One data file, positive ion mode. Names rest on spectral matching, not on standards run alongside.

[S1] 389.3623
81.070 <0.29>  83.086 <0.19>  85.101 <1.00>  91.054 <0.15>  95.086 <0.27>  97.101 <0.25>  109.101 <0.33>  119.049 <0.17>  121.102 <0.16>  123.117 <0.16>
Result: Best ion formula, uncertain: C23H49O4+. Observed at 740 s.
Peak assignments: 123.117: C9H15+; 109.101: C8H13+; 97.101: C7H13+; 95.086: C7H11+; 91.054: C7H7+; 85.101: C6H13+; 83.086: C6H11+; 81.070: C6H9+

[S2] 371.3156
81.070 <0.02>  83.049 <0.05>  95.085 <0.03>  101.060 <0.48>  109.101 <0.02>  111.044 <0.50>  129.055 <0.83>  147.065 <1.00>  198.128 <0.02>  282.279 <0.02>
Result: C22H42O4, [M+H]+: Di(2-ethylhexyl) adipate or an isomer (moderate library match). CCCCC(CC)COC(=O)CCCCC(=O)OCC(CC)CCCC. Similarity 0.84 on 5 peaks. Observed at 715 s.
Peak assignments: 147.065: C6H11O4+; 129.055: C6H9O3+; 111.044: C6H7O2+; 101.060: C5H9O2+

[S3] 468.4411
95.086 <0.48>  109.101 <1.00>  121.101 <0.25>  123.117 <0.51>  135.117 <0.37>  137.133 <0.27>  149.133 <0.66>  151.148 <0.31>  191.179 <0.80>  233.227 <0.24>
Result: The ion is C29H58NO3+. Observed at 719 s.
Peak assignments: 233.227: C17H29+; 191.179: C14H23+; 151.148: C11H19+; 149.133: C11H17+; 137.133: C10H17+; 135.117: C10H15+; 123.117: C9H15+; 109.101: C8H13+; 95.086: C7H11+

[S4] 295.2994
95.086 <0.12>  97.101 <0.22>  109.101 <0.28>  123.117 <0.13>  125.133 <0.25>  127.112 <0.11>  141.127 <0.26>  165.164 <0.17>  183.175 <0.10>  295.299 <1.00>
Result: The ion is C20H39O+. Observed at 728 s.
Peak assignments: 295.299: C20H39O+ (precursor); 183.175: C12H23O+ loss of C8H16; 165.164: C12H21+ loss of C8H18O; 141.127: C9H17O+ loss of C11H22; 127.112: C8H15O+ loss of C12H24; 125.133: C9H17+ loss of C11H22O; 123.117: C9H15+ loss of C11H24O; 109.101: C8H13+ loss of C12H26O; 97.101: C7H13+ loss of C13H26O; 95.086: C7H11+

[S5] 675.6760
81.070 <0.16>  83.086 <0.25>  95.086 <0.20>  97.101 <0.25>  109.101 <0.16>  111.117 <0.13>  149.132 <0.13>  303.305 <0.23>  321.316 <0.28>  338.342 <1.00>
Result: The ion is C44H87N2O2+. Class: Fatty Acyls. Observed at 757 s.
Peak assignments: 338.342: C22H44NO+; 321.316: C22H41O+; 303.305: C22H39+; 149.132: C11H17+; 111.117: C8H15+; 109.101: C8H13+; 97.101: C7H13+; 95.086: C7H11+; 83.086: C6H11+; 81.070: C6H9+

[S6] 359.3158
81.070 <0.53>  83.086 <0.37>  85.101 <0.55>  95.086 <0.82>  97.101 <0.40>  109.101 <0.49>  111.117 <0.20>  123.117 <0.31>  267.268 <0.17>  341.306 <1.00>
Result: [M+H]+ of C21H42O4. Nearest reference: MG 18:0; the fit is partial. Observed at 700 s.
Peak assignments: 341.306: C21H41O3+ loss of H2O; 267.268: C18H35O+ loss of C3H8O3; 123.117: C9H15+; 111.117: C8H15+; 109.101: C8H13+; 97.101: C7H13+; 95.086: C7H11+; 85.101: C6H13+; 83.086: C6H11+; 81.070: C6H9+

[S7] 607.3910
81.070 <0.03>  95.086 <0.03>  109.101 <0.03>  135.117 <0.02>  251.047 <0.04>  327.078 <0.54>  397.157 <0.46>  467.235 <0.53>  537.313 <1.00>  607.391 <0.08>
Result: C38H56O4P+; most likely C38H55O4P as [M+H]+. No structure assigned. Observed at 770 s.
Candidates for C38H55O4P [M+H]+, with the chance of each: CCC(C)(C)c1ccc(OP(=O)(Oc2ccccc2)Oc2ccc(C(C)(C)CC)cc2C(C)(C)CC)c(C(C)(C)CC)c1 (in silico) 11%; CCC(C)(C)c1ccc(OP(=O)(Oc2ccc(C(C)(C)CC)cc2)Oc2ccc(C(C)(C)CC)cc2C(C)(C)CC)cc1 (in silico) 5%; other 84%
Peak assignments: 607.391: C38H56O4P+ (precursor); 537.313: C33H46O4P+ loss of C5H10; 467.235: C28H36O4P+ loss of C10H20; 397.157: C23H26O4P+; 327.078: C18H16O4P+; 251.047: C12H12O4P+

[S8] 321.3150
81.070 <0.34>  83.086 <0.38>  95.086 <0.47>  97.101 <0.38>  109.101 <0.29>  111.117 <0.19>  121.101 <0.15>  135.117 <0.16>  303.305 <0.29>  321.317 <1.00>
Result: The ion is C22H41O+. Possibly formed in the source. Co-elutes with S5, which gives this ion as a fragment: possibly formed in the source. Observed at 756 s.
Peak assignments: 321.317: C22H41O+ (precursor); 303.305: C22H39+ loss of H2O; 135.117: C10H15+ loss of C12H26O; 111.117: C8H15+; 109.101: C8H13+; 97.101: C7H13+; 95.086: C7H11+; 83.086: C6H11+; 81.070: C6H9+

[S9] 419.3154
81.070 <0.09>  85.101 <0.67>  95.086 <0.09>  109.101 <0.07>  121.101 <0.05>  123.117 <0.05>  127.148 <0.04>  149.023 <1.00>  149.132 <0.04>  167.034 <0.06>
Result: The ion is C26H43O4+. Observed at 730 s.
Peak assignments: 167.034: C8H7O4+; 149.023: C8H5O3+; 127.148: C9H19+; 123.117: C9H15+; 109.101: C8H13+; 95.086: C7H11+; 85.101: C6H13+; 81.070: C6H9+

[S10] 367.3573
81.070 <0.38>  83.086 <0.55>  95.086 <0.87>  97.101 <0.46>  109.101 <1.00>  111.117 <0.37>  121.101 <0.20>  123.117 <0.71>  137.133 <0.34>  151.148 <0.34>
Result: C24H47O2+; most likely C24H46O2 as [M+H]+. No structure assigned. Observed at 705 s.
Peak assignments: 151.148: C11H19+; 137.133: C10H17+; 123.117: C9H15+; 111.117: C8H15+; 109.101: C8H13+; 97.101: C7H13+; 95.086: C7H11+; 83.086: C6H11+; 81.070: C6H9+

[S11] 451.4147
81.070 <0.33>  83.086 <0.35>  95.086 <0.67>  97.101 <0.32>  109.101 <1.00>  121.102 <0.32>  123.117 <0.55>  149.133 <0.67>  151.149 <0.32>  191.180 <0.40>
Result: Best ion formula, uncertain: C29H55O3+. Observed at 725 s.
Peak assignments: 191.180: C14H23+; 151.149: C11H19+; 149.133: C11H17+; 123.117: C9H15+; 109.101: C8H13+; 97.101: C7H13+; 95.086: C7H11+; 83.086: C6H11+; 81.070: C6H9+

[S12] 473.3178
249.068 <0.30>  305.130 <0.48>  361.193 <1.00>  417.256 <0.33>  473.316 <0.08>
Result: C29H46O3P+; most likely C29H45O3P as [M+H]+. No structure assigned. Observed at 713 s.
Candidates for C29H45O3P [M+H]+, with the chance of each: CC(C)(C)c1ccc(OP(C)(=O)Oc2ccc(C(C)(C)C)cc2C(C)(C)C)c(C(C)(C)C)c1 25%; bis(2,4-ditert-butylphenyl) methyl phosphite, COP(Oc1ccc(C(C)(C)C)cc1C(C)(C)C)Oc1ccc(C(C)(C)C)cc1C(C)(C)C 14%; Cc1cc(C(C)(C)C)c(OP(O)Oc2ccc(C(C)(C)C)cc2C(C)(C)C)c(C(C)(C)C)c1 11%; other 50%
Peak assignments: 473.316: C29H46O3P+ (precursor); 417.256: C25H38O3P+ loss of C4H8; 361.193: C21H30O3P+ loss of C8H16; 305.130: C17H22O3P+ loss of C12H24; 249.068: C13H14O3P+

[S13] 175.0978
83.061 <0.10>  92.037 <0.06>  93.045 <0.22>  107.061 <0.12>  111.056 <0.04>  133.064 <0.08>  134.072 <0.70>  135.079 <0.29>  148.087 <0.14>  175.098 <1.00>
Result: The ion is C9H11N4+. Observed at 770 s.
Peak assignments: 175.098: C9H11N4+ (precursor); 148.087: C8H10N3+ loss of HCN; 135.079: C7H9N3+•; 134.072: C7H8N3+ loss of C2H3N; 133.064: C7H7N3+•; 107.061: C6H7N2+ loss of C3H4N2; 93.045: C5H5N2+ loss of C4H6N2; 83.061: C4H7N2+ loss of C5H4N2

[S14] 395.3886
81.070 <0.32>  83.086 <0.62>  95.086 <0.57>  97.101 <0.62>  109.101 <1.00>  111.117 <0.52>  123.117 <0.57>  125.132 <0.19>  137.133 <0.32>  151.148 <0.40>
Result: The ion is C26H51O2+. Observed at 717 s.
Peak assignments: 151.148: C11H19+; 137.133: C10H17+; 125.132: C9H17+; 123.117: C9H15+; 111.117: C8H15+; 109.101: C8H13+; 97.101: C7H13+; 95.086: C7H11+; 83.086: C6H11+; 81.070: C6H9+

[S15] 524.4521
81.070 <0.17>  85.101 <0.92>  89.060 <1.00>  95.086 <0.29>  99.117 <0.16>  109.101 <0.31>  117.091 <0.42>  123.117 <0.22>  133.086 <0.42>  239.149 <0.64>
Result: C28H62NO7+; most likely C28H58O7 as [M+NH4]+. No structure assigned. Class: Organooxygen compounds. Observed at 700 s.
Candidates for C28H58O7 [M+NH4]+, with the chance of each: CCCCCCCCCCOCC(C)OCC(C)OCC(C)OCC(C)OCC(C)OCC(C)O (in silico) 11%; CCCCCCCCCCCCCCCCOCCOCCOCCOCCOCCOCCO 5%; CCCCCCCCCCCCCOCC(C)OCC(C)OCC(C)OCCOCCOCCO 4%; other 80%
Peak assignments: 239.149: C10H23O6+; 123.117: C9H15+; 117.091: C6H13O2+; 109.101: C8H13+; 99.117: C7H15+; 95.086: C7H11+; 85.101: C6H13+; 81.070: C6H9+

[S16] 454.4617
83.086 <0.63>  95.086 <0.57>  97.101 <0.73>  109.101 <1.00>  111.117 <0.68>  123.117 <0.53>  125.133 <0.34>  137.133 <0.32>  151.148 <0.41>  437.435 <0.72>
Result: The ion is C29H60NO2+. Observed at 769 s.
Peak assignments: 437.435: C29H57O2+ loss of NH3; 151.148: C11H19+; 137.133: C10H17+; 125.133: C9H17+; 123.117: C9H15+; 111.117: C8H15+; 109.101: C8H13+; 97.101: C7H13+; 95.086: C7H11+; 83.086: C6H11+

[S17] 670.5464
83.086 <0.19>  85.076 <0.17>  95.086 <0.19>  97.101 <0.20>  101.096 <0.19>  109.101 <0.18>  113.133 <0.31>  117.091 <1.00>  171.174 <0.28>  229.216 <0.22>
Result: C35H76NO10+; most likely C35H72O10 as [M+NH4]+. No structure assigned. Observed at 709 s.
Candidates for C35H72O10 [M+NH4]+, with the chance of each: CCCCCCCCOCC(C)OCC(C)OCC(C)OCC(C)OCC(C)OCC(C)OCC(C)OCC(C)OCC(C)O (in silico) 13%; other 87%
Peak assignments: 229.216: C14H29O2+; 171.174: C11H23O+; 117.091: C6H13O2+; 113.133: C8H17+; 109.101: C8H13+; 101.096: C6H13O+; 97.101: C7H13+; 95.086: C7H11+; 83.086: C6H11+

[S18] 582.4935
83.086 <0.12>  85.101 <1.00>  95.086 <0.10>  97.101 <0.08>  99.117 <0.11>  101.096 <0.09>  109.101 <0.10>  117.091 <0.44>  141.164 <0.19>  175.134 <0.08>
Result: C31H68NO8+; most likely C31H64O8 as [M+NH4]+. No structure assigned. Class: Organooxygen compounds. Observed at 717 s.
Candidates for C31H64O8 [M+NH4]+, with the chance of each: CCCCCCCCCCOCC(C)OCC(C)OCC(C)OCC(C)OCC(C)OCC(C)OCC(C)O (in silico) 12%; other 88%
Peak assignments: 175.134: C9H19O3+; 141.164: C10H21+; 117.091: C6H13O2+; 109.101: C8H13+; 101.096: C6H13O+; 99.117: C7H15+; 97.101: C7H13+; 95.086: C7H11+; 85.101: C6H13+; 83.086: C6H11+

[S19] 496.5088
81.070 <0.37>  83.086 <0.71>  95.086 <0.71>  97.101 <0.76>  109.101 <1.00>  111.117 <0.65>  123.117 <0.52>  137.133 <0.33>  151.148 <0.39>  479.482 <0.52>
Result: The ion is C32H66NO2+. Observed at 733 s.
Peak assignments: 479.482: C32H63O2+ loss of NH3; 151.148: C11H19+; 137.133: C10H17+; 123.117: C9H15+; 111.117: C8H15+; 109.101: C8H13+; 97.101: C7H13+; 95.086: C7H11+; 83.086: C6H11+; 81.070: C6H9+

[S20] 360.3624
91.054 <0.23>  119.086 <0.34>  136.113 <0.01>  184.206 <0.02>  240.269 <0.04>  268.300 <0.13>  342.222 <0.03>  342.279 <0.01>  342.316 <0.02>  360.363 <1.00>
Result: The ion is C25H46N+. Class: Benzene and substituted derivatives. Observed at 780 s.
Peak assignments: 360.363: C25H46N+ (precursor); 268.300: C18H38N+ loss of C7H8; 240.269: C16H34N+ loss of C9H12; 184.206: C12H26N+ loss of C13H20; 136.113: C9H14N+; 119.086: C9H11+; 91.054: C7H7+

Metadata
Source given for the study: environmental samples
Acquired on: Q Exactive
Preparation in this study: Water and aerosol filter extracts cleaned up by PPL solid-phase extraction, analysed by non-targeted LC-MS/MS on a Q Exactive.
Material: aerosol filter extract
Data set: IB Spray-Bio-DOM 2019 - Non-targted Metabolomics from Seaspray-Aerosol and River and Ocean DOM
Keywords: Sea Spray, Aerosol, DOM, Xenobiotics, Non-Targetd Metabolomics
